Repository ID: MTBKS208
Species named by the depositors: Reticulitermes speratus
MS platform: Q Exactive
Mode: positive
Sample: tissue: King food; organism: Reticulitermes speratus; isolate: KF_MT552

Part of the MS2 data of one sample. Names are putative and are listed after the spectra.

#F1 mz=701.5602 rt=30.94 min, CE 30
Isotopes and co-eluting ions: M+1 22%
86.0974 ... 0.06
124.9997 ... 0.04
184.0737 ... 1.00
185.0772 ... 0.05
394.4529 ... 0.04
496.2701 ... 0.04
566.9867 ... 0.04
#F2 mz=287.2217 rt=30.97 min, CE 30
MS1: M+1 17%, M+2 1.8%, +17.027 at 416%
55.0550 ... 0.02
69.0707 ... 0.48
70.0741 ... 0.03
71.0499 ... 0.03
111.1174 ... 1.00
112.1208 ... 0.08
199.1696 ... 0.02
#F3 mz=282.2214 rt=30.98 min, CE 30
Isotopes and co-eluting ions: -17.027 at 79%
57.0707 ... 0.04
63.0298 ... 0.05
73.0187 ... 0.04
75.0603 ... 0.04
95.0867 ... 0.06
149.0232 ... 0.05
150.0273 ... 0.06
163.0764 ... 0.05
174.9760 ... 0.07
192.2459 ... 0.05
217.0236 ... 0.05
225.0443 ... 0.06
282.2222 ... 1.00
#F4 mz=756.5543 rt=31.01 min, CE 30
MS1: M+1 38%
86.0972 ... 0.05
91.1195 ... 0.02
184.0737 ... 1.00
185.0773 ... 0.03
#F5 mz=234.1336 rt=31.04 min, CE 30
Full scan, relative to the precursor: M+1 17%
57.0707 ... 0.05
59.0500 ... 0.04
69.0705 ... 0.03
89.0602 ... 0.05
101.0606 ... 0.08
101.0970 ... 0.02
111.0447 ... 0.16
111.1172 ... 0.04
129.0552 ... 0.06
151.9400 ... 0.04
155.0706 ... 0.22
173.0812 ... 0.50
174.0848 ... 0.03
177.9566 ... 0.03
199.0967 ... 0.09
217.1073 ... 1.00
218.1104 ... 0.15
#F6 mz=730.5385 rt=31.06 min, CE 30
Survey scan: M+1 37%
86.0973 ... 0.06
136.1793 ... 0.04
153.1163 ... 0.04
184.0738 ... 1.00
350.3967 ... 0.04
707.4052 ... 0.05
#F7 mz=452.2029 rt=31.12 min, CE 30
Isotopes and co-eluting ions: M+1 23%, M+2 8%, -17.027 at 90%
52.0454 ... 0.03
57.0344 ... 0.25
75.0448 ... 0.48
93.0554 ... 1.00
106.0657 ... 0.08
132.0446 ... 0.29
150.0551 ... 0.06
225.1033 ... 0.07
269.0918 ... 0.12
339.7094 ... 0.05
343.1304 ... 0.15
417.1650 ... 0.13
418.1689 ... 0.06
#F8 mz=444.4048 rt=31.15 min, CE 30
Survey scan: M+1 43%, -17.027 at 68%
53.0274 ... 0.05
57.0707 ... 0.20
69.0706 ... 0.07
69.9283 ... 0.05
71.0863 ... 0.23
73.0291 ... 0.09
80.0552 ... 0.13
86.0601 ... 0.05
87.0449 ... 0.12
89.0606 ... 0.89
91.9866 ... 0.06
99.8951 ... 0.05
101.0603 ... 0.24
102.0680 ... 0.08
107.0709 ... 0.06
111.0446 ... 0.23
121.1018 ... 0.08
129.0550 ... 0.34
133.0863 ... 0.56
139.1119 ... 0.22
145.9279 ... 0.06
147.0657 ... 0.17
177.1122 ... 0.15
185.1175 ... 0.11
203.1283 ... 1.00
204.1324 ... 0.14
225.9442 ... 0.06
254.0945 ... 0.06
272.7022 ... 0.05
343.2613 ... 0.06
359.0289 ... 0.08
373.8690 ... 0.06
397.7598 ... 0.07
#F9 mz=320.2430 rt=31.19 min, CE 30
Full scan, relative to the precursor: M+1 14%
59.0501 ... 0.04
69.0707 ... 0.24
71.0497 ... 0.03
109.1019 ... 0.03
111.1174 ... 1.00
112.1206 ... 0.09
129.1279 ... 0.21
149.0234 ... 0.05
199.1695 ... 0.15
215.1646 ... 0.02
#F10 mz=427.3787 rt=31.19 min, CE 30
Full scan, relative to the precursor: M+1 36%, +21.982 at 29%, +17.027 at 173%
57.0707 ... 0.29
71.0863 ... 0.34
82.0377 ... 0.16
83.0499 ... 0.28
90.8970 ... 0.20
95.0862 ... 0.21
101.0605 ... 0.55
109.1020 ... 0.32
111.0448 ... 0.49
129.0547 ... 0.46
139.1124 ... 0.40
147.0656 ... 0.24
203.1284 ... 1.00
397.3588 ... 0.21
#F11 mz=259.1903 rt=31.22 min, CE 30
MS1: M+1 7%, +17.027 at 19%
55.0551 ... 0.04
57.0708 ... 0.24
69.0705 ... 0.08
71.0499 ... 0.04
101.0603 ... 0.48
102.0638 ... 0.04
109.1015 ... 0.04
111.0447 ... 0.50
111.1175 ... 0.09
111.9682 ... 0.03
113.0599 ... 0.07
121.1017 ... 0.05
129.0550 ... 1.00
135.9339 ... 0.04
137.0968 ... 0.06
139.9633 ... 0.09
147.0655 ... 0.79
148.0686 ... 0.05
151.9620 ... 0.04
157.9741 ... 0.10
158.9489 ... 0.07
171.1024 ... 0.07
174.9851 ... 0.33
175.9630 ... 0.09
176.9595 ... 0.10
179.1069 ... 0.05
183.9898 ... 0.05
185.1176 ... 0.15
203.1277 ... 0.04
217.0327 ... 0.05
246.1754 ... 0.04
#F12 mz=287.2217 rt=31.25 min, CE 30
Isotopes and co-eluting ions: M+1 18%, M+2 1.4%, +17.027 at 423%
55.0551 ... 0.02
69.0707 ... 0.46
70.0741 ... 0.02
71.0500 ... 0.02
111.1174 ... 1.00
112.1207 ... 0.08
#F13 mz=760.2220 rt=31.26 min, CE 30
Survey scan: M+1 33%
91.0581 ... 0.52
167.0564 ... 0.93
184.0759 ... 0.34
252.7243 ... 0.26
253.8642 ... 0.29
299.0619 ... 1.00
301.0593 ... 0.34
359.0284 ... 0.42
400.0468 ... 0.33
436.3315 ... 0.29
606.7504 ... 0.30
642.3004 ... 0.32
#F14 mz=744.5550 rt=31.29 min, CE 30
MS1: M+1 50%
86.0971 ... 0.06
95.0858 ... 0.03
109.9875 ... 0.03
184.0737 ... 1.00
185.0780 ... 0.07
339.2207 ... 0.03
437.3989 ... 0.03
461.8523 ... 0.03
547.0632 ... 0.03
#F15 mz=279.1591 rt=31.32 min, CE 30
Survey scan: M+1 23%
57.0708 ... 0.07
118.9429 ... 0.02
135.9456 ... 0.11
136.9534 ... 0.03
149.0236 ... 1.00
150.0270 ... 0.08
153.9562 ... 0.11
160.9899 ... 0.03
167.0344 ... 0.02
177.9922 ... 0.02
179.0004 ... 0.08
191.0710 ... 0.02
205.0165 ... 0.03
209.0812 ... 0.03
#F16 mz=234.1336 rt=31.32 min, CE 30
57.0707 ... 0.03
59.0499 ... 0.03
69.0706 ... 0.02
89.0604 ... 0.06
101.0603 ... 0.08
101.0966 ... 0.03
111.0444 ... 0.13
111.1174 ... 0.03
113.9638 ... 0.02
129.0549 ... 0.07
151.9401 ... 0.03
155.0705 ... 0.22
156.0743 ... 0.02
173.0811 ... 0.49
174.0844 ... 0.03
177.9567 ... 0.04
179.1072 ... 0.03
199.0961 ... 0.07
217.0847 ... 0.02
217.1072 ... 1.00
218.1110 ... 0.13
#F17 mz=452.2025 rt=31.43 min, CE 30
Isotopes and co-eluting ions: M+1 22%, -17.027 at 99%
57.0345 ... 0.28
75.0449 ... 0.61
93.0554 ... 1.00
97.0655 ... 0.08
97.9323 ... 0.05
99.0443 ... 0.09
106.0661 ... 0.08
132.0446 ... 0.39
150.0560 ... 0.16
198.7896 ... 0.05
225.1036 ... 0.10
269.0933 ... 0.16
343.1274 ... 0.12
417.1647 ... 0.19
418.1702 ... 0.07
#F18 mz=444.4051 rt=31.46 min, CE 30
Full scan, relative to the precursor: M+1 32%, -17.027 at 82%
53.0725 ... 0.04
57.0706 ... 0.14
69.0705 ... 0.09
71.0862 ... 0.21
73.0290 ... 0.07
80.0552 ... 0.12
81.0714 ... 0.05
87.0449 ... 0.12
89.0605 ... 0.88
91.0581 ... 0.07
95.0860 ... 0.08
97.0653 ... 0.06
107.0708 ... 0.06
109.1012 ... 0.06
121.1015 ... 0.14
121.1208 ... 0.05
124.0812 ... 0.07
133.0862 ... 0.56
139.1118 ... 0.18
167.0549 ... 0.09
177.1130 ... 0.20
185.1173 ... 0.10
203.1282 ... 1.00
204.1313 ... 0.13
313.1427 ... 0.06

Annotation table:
F1 (701.5602): [M+H]+ of SM 34:2;O2, C39H77N2O6P (rule-based lipid annotation).
F2 (287.2217): 2,2,4-Trimethyl-1,3-pentadienol diisobutyrate, CC(C)C(=O)OCC(C)(C)C(OC(=O)C(C)C)C(C)C; C16H30O4, [M+H]+. No standard was run. Class: Carboxylic acids and derivatives.
Structure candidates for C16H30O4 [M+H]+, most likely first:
  0.93 2,2,4-Trimethyl-1,3-pentadienol diisobutyrate, CC(C)C(=O)OCC(C)(C)C(OC(=O)C(C)C)C(C)C
  0.07 other
F3 (282.2214): Not annotated.
F4 (756.5543): [M+H]+ of PC 34:3, C42H78NO8P (rule-based lipid annotation).
F5 (234.1336): Composition C10H20NO5+; not identified further.
F6 (730.5385): [M+H]+ of PC 32:2, C40H76NO8P (rule-based lipid annotation).
F7 (452.2029): Likely formula C21H26N2O8 ([M+NH4]+, ion C21H30N3O8+). (p = 0.95).
Structure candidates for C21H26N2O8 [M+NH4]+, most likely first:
  0.21 O=C(Nc1ccc(Cc2ccc(NC(=O)OCC(O)CO)cc2)cc1)OCC(O)CO (in silico)
  0.06 O=C(Nc1ccc(Cc2ccc(NC(=O)OC(CO)CO)cc2)cc1)OC(CO)CO
  0.73 other
F8 (444.4048): Likely formula C26H50O4 ([M+NH4]+, ion C26H54NO4+).
Structure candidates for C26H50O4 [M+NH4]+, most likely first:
  0.25 Dioctyl sebacate, CCCCCCCCOC(=O)CCCCCCCCC(=O)OCCCCCCCC
  0.11 bis (2ethylhexyl) sebacate, CCCCC(CC)COC(=O)CCCCCCCCC(=O)OCC(CC)CCCC
  0.07 bis(6-methylheptyl) decanedioate, CC(C)CCCCCOC(=O)CCCCCCCCC(=O)OCCCCCC(C)C
  0.57 other
F9 (320.2430): Likely formula C16H30O5 ([M+NH4]+, ion C16H34NO5+). (p = 0.95)
F10 (427.3787): Likely formula C26H50O4 ([M+H]+, ion C26H51O4+). (p = 0.96)
F11 (259.1903): Likely formula C14H26O4 ([M+H]+, ion C14H27O4+). (p = 0.98).
Structure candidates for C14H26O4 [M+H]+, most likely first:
  0.49 Diisobutyl adipate, CC(C)COC(=O)CCCCC(=O)OCC(C)C
  0.13 dibutyladipate, CCCCOC(=O)CCCCC(=O)OCCCC
  0.38 other
F12 (287.2217): 2,2,4-Trimethyl-1,3-pentadienol diisobutyrate, CC(C)C(=O)OCC(C)(C)C(OC(=O)C(C)C)C(C)C; C16H30O4, [M+H]+. No standard was run. Class: Carboxylic acids and derivatives. (p = 0.93).
Structure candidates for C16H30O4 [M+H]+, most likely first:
  0.93 2,2,4-Trimethyl-1,3-pentadienol diisobutyrate, CC(C)C(=O)OCC(C)(C)C(OC(=O)C(C)C)C(C)C
  0.07 other
F13 (760.2220): No confident match or formula.
F14 (744.5550): Composition C41H79NO8P+; not identified further.
F15 (279.1591): Likely formula C16H22O4 ([M+H]+, ion C16H23O4+). (p = 1.00).
Structure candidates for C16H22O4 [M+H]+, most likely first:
  0.30 Dibutyl phthalate, CCCCOC(=O)c1ccccc1C(=O)OCCCC
  0.09 Diisobutyl phthalate, CC(C)COC(=O)c1ccccc1C(=O)OCC(C)C
  0.61 other
F16 (234.1336): Composition C10H20NO5+; not identified further. (p = 1.00)
F17 (452.2025): Likely formula C21H26N2O8 ([M+NH4]+, ion C21H30N3O8+). Class: Benzene and substituted derivatives. (p = 0.95).
Structure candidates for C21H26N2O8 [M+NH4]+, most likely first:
  0.21 O=C(Nc1ccc(Cc2ccc(NC(=O)OCC(O)CO)cc2)cc1)OCC(O)CO (in silico)
  0.06 O=C(Nc1ccc(Cc2ccc(NC(=O)OC(CO)CO)cc2)cc1)OC(CO)CO
  0.73 other
F18 (444.4051): Likely formula C26H50O4 ([M+NH4]+, ion C26H54NO4+). (p = 0.98).
Structure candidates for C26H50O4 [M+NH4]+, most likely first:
  0.25 Dioctyl sebacate, CCCCCCCCOC(=O)CCCCCCCCC(=O)OCCCCCCCC
  0.11 bis (2ethylhexyl) sebacate, CCCCC(CC)COC(=O)CCCCCCCCC(=O)OCC(CC)CCCC
  0.07 bis(6-methylheptyl) decanedioate, CC(C)CCCCCOC(=O)CCCCCCCCC(=O)OCCCCCC(C)C
  0.57 other
